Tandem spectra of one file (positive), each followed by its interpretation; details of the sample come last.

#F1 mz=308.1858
308.1877 9 C17H26NO4+ precursor
291.1594 100 C17H23O4+ loss of NH3
273.1489 44 C17H21O3+ loss of H2O + NH3
245.1540 33 C16H21O2+ loss of CH5NO2
227.1438 13 C16H19O+ loss of CH7NO3
217.1592 9 C15H21O+ loss of C2H5NO3
157.1227 7 C9H17O2+ loss of C8H9NO2
153.0913 30 C9H13O2+ loss of C8H13NO2
151.0757 11 C9H11O2+ loss of C8H15NO2
93.0701 9 C7H9+
Which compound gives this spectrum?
C17H26NO4+; most likely C17H22O4 as [M+NH4]+. No structure assigned. (p = 0.98). Elutes at 445 s.

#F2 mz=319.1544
319.1526 32 C18H23O5+ precursor
287.1282 100 C17H19O4+ loss of CH4O
269.1175 41 C17H17O3+ loss of CH6O2
259.1331 55 C16H19O3+ loss of C2H4O2
245.1175 36 C15H17O3+ loss of C3H6O2
241.1227 58 C16H17O2+ loss of C2H6O3
217.1229 34 C14H17O2+ loss of C4H6O3
203.1068 29 C13H15O2+ loss of C5H8O3
195.1171 34 C15H15+ loss of C3H8O5
135.0806 41 C9H11O+ loss of C9H12O4
Identity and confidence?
Composition C18H23O5+; not identified further. (p = 1.00). Elutes at 447 s.

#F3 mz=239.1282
239.1264 12 C13H19O4+ precursor
207.1021 100 C12H15O3+ loss of CH4O
179.1070 36 C11H15O2+ loss of C2H4O2
163.0757 17 C10H11O2+ loss of C3H8O2
161.0965 12 C11H13O+ loss of C2H6O3
151.1121 31 C10H15O+ loss of C3H4O3
147.0807 17 C10H11O+ loss of C3H8O3
133.1014 7 C10H13+ loss of C3H6O4
119.0858 7 C9H11+ loss of C4H8O4
105.0337 18 C7H5O+ loss of C6H14O3
What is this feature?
Composition C13H19O4+; not identified further. (p = 1.00). Elutes at 448 s.

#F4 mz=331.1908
331.1910 66 C20H27O4+ precursor
313.1800 58 C20H25O3+ loss of H2O
187.0757 40 C12H11O2+ loss of C8H16O2
183.1172 34 C14H15+ loss of C6H12O4
157.1015 36 C12H13+ loss of C8H14O4
143.0858 36 C11H11+ loss of C9H16O4
133.1014 35 C10H13+ loss of C10H14O4
131.0858 55
109.1014 100 C8H13+
101.0599 53 C5H9O2+
Annotation?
Composition C20H27O4+; not identified further. (p = 0.99). Elutes at 449 s.

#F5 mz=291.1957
259.1692 67 C17H23O2+ loss of CH4O
241.1588 33 C17H21O+ loss of CH6O2
213.1638 100 C16H21+ loss of C2H6O3
171.1168 28 C13H15+ loss of C5H12O3
157.1013 51 C12H13+ loss of C6H14O3
145.1012 38
133.1012 38 C10H13+ loss of C8H14O3
121.1012 33 C9H13+ loss of C9H14O3
119.0855 35 C9H11+ loss of C9H16O3
107.0855 36 C8H11+ loss of C10H16O3
Best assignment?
Composition C18H27O3+; not identified further. (p = 1.00). Elutes at 450 s.

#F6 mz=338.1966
321.1699 9 C18H25O5+ loss of NH3
289.1436 23 C17H21O4+ loss of CH7NO
271.1331 6 C17H19O3+ loss of CH9NO2
243.1383 100 C16H19O2+ loss of C2H9NO3
225.1279 5 C16H17O+ loss of C2H11NO4
215.1430 5 C15H19O+ loss of C3H9NO4
215.1074 7
201.0913 24
197.1327 5 C15H17+ loss of C3H11NO5
93.0700 8 C7H9+
Best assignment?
C18H28NO5+; most likely C18H24O5 as [M+NH4]+. No structure assigned. (p = 1.00). Elutes at 451 s.

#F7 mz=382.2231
287.1641 30 C18H23O3+ loss of C2H9NO3
273.1486 98 C17H21O3+ loss of C3H11NO3
255.1381 100 C17H19O2+ loss of C3H13NO4
237.1276 40 C17H17O+ loss of C3H15NO5
227.1433 64
209.1327 68 C16H17+ loss of C4H15NO6
199.1483 21 C15H19+ loss of C5H13NO6
195.1171 57 C15H15+ loss of C5H17NO6
161.0963 26 C11H13O+
119.0856 32 C9H11+
Annotation?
C20H32NO6+; most likely C20H28O6 as [M+NH4]+. No structure assigned. (p = 0.98). Elutes at 451 s.

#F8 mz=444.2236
377.1602 71 C20H25O7+ loss of CH9NO2
359.1497 100 C20H23O6+ loss of CH11NO3
341.1395 50 C20H21O5+ loss of CH13NO4
331.1545 73 C19H23O5+ loss of C2H11NO4
323.1281 28
313.1436 77 C19H21O4+ loss of C2H13NO5
295.1331 53 C19H19O3+ loss of C2H15NO6
285.1489 33 C18H21O3+ loss of C3H13NO6
267.1382 46 C18H19O2+ loss of C3H15NO7
133.1014 61 C10H13+
Best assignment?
C21H34NO9+; most likely C21H30O9 as [M+NH4]+. No structure assigned. (p = 0.99). Elutes at 453 s.

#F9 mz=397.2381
397.2385 100 C25H33O4+ precursor
217.1229 7 C14H17O2+ loss of C11H16O2
199.1122 11 C14H15O+ loss of C11H18O3
171.1171 15 C13H15+
165.0914 8 C10H13O2+
159.0809 7 C11H11O+
151.0757 12 C9H11O2+
145.1014 9
131.0857 7
119.0857 8 C9H11+
Identity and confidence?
Composition C25H33O4+; not identified further. Class: Prenol lipids. (p = 1.00). Elutes at 456 s.

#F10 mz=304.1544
304.1545 8 C17H22NO4+ precursor
287.1277 99 C17H19O4+ loss of NH3
269.1174 96 C17H17O3+ loss of H2O + NH3
251.1068 8 C17H15O2+ loss of 2 H2O + NH3
241.1227 52 C16H17O2+ loss of CH5NO2
223.1122 100 C16H15O+ loss of CH7NO3
208.0885 6
197.1327 14 C15H17+ loss of C2H5NO4
149.0599 12 C9H9O2+ loss of C8H13NO2
147.0443 62 C9H7O2+ loss of C8H15NO2
What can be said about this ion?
C17H22NO4+; most likely C17H18O4 as [M+NH4]+. No structure assigned. (p = 0.96). Elutes at 457 s.

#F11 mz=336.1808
319.1549 23 C18H23O5+ loss of NH3
301.1437 36 C18H21O4+ loss of H2O + NH3
287.1271 15
269.1175 100 C17H17O3+ loss of CH9NO2
251.1070 13 C17H15O2+ loss of CH11NO3
241.1227 75 C16H17O2+ loss of C2H9NO3
223.1125 30 C16H15O+ loss of C2H11NO4
213.1280 18 C15H17O+ loss of C3H9NO4
197.1327 12 C15H17+ loss of C3H9NO5
195.1172 26 C15H15+ loss of C3H11NO5
Which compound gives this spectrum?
C18H26NO5+; most likely C18H22O5 as [M+NH4]+. No structure assigned. (p = 0.99). Elutes at 461 s.

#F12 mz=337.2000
337.2008 100 C19H29O5+ precursor
305.1744 15 C18H25O4+ loss of CH4O
241.1229 13 C16H17O2+ loss of C3H12O3
235.1333 88 C14H19O3+ loss of C5H10O2
227.1433 15 C16H19O+ loss of C3H10O4
213.1277 17
207.1382 18 C13H19O2+ loss of C6H10O3
189.1276 14 C13H17O+ loss of C6H12O4
151.0756 37 C9H11O2+ loss of C10H18O3
97.0286 27 C5H5O2+
Best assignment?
Composition C19H29O5+; not identified further. (p = 0.99). Elutes at 462 s.

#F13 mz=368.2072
291.1590 100 C17H23O4+ loss of C2H7NO2
273.1485 96 C17H21O3+ loss of C2H9NO3
255.1381 83 C17H19O2+ loss of C2H11NO4
245.1536 14 C16H21O2+ loss of C3H9NO4
229.1588 14 C16H21O+ loss of C3H9NO5
227.1432 24 C16H19O+ loss of C3H11NO5
215.1432 18 C15H19O+ loss of C4H11NO5
213.0912 22
209.1326 19 C16H17+ loss of C3H13NO6
105.0699 13 C8H9+
Identity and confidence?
C19H30NO6+; most likely C19H26O6 as [M+NH4]+. No structure assigned. (p = 0.98). Elutes at 465 s.

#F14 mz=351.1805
291.1592 60 C17H23O4+ loss of C2H4O2
273.1486 88 C17H21O3+ loss of C2H6O3
255.1383 100 C17H19O2+ loss of C2H8O4
227.1435 39 C16H19O+ loss of C3H8O5
215.1435 31 C15H19O+ loss of C4H8O5
213.0914 31
211.1486 23 C16H19+ loss of C3H8O6
209.1327 36 C16H17+ loss of C3H10O6
145.1014 23
105.0700 33 C8H9+
Best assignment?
C19H27O6+; most likely C19H26O6 as [M+H]+. No structure assigned. (p = 0.89). Elutes at 467 s.

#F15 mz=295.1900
277.1807 40 C17H25O3+ loss of H2O
245.1539 42 C16H21O2+ loss of CH6O2
217.1589 44 C15H21O+ loss of C2H6O3
203.1432 40 C14H19O+ loss of C3H8O3
167.1068 56 C10H15O2+ loss of C7H12O2
149.0963 36 C10H13O+ loss of C7H14O3
139.1119 31 C9H15O+ loss of C8H12O3
125.0599 77 C7H9O2+ loss of C10H18O2
121.1013 39 C9H13+ loss of C8H14O4
97.0649 100 C6H9O+ loss of C11H18O3
What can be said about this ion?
Composition C17H27O4+; not identified further. (p = 1.00). Elutes at 468 s.

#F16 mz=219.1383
219.1384 43 C14H19O2+ precursor
201.1276 9 C14H17O+ loss of H2O
173.1328 42 C13H17+ loss of CH2O2
159.0807 13 C11H11O+ loss of C3H8O
145.1014 100
131.0857 23
119.0857 6 C9H11+ loss of C5H8O2
117.0700 6 C9H9+ loss of C5H10O2
105.0700 8 C8H9+ loss of C6H10O2
99.0442 20 C5H7O2+ loss of C9H12
What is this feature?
Composition C14H19O2+; not identified further. (p = 1.00). Elutes at 468 s.

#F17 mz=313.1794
313.1799 100 C20H25O3+ precursor
295.1702 46 C20H23O2+ loss of H2O
217.0868 39 C13H13O3+ loss of C7H12
159.1172 43 C12H15+ loss of C8H10O3
157.1015 38 C12H13+ loss of C8H12O3
145.1014 44
143.0858 68 C11H11+ loss of C9H14O3
143.0706 59 C7H11O3+ loss of C13H14
115.0756 88 C6H11O2+ loss of C14H14O
95.0857 45 C7H11+
What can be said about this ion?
Tentative composition C20H25O3+. (p = 0.52). Elutes at 469 s.

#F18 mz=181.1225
181.1223 100 C11H17O2+ precursor
163.1118 18 C11H15O+ loss of H2O
145.1013 5
139.0754 4 C8H11O2+ loss of C3H6
135.1168 22 C10H15+ loss of CH2O2
121.1012 8 C9H13+ loss of C2H4O2
107.0856 11 C8H11+ loss of C3H6O2
95.0856 5 C7H11+ loss of C4H6O2
93.0699 4 C7H9+ loss of C4H8O2
81.0701 2 C6H9+ loss of C5H8O2
Annotation?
C11H16O2, seen as [M+H]+. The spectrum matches Dihydroactinidiolide, CC1(C)CCCC2(C)OC(=O)C=C12 (MSI level 2). Class: Organoheterocyclic compounds / Benzofurans. Elutes at 470 s.

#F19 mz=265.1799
265.1799 100 C16H25O3+ precursor
247.1330 57
233.1538 89 C15H21O2+ loss of CH4O
191.1432 70 C13H19O+ loss of C3H6O2
189.1275 31 C13H17O+ loss of C3H8O2
145.1013 32
135.0805 80 C9H11O+ loss of C7H14O2
133.0649 28 C9H9O+ loss of C7H16O2
131.0857 33
97.0649 28 C6H9O+ loss of C10H16O2
What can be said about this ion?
C16H25O3+; most likely C16H24O3 as [M+H]+. No structure assigned. (p = 0.74). Elutes at 471 s.

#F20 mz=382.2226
329.1749 51 C20H25O4+ loss of 2 H2O + NH3
311.1642 49 C20H23O3+ loss of H9NO3
301.1797 41 C19H25O3+ loss of CH7NO3
283.1693 100 C19H23O2+ loss of CH9NO4
227.1434 68
213.1276 51
209.1328 41 C16H17+ loss of C4H15NO6
199.1484 40 C15H19+ loss of C5H13NO6
185.1327 38 C14H17+ loss of C6H15NO6
157.1014 38 C12H13+
What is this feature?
C20H32NO6+; most likely C20H28O6 as [M+NH4]+. No structure assigned. (p = 1.00). Elutes at 472 s.

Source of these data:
Source given for the study: environmental samples
Instrument: Q Exactive
Study design: Untargeted LC-MS/MS of solid-phase extracted dissolved organic matter from coral reef waters around Moorea. Samples include reef and mesocosm incubation waters with corals and algae, plus process blanks.
Material: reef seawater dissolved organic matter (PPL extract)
Setting: coral reef, Moorea
Extract: solid-phase extraction (PPL)
Title: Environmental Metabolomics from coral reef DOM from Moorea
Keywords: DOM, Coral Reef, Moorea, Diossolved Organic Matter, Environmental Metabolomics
